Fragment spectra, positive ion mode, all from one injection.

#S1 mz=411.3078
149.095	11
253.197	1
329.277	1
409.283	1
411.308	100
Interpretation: C22H44NaO5+; most likely C22H44O5 as [M+Na]+. No structure assigned. Class: Fatty Acyls. Another ion of the same compound would help confirm this. Estimated probability 0.92. Retention 7.6 min.
Peaks:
- 411.308 C22H44NaO5+ precursor
- 149.095 C10H13O+

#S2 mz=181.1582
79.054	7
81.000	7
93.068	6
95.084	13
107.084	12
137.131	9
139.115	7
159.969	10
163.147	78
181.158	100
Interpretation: Ion formula C12H21O+; adduct and structure open. Estimated probability 1.00. Retention 4.9 min.
Peaks:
- 181.158 C12H21O+ precursor
- 163.147 C12H19+ (H2O lost)
- 107.084 C8H11+ (C4H10O lost)
- 95.084 C7H11+ (C5H10O lost)
- 93.068 C7H9+ (C5H12O lost)
- 79.054 C6H7+

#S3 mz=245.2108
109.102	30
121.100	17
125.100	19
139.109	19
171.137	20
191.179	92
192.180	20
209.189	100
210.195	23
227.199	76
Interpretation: Ion formula C14H29O3+; adduct and structure open. Another ion of the same compound would help confirm this. Estimated probability 0.98. Retention 5.3 min.
Peaks:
- 227.199 C14H27O2+ (H2O lost)
- 209.189 C14H25O+ (2 H2O lost)
- 191.179 C14H23+ (3 H2O lost)
- 171.137 C10H19O2+ (C4H10O lost)
- 121.100 C9H13+

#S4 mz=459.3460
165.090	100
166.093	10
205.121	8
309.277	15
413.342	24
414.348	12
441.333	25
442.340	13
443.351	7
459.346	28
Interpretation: Ion formula C29H47O4+; adduct and structure open. Class: Prenol lipids. Estimated probability 0.99. Retention 7.8 min.
Peaks:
- 459.346 C29H47O4+ precursor
- 442.340 C29H46O3+•
- 441.333 C29H45O3+ (H2O lost)
- 414.348 C28H46O2+•
- 309.277 C20H37O2+
- 205.121 C13H17O2+
- 165.090 C10H13O2+

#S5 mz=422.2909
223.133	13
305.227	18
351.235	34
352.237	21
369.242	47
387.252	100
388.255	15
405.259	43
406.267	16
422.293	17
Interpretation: C24H40NO5+; most likely C24H36O5 as [M+NH4]+. No structure assigned. Class: Steroids and steroid derivatives. Estimated probability 0.91. Retention 4.1 min.
Peaks:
- 406.267 C24H38O5+•
- 387.252 C24H35O4+ (H2O + NH3 lost)
- 369.242 C24H33O3+ (2 H2O + NH3 lost)
- 352.237 C24H32O2+•
Chance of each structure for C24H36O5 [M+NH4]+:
- 0.15 3alpha-Hydroxy-1,7-dioxo-5beta-cholan-24-oic Acid, CC(CCC(=O)O)C1CCC2C3C(=O)CC4CC(O)CC(=O)C4(C)C3CCC12C
- 0.07 3a-7,12-diketo-cholanic-acid, CC(CCC(=O)O)C1CCC2C3C(=O)CC4CC(O)CCC4(C)C3CC(=O)C12C
- 0.78 none of these

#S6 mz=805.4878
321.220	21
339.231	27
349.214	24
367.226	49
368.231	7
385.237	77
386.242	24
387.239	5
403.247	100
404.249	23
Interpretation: Ion formula C48H69O10+; adduct and structure open. Estimated probability 0.90. Retention 4.2 min.
Peaks:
- 403.247 C24H35O5+
- 385.237 C24H33O4+
- 367.226 C24H31O3+
- 349.214 C24H29O2+
- 339.231 C23H31O2+
- 321.220 C23H29O+

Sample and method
Source: Homo sapiens
Acquired on: maXis
Study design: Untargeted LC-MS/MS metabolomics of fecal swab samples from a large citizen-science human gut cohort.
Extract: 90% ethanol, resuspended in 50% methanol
Material: feces
Clinical group: unhealthy (not otherwise specified)
Title: AmericanGut3K dataset
Tags: Fecal
Repository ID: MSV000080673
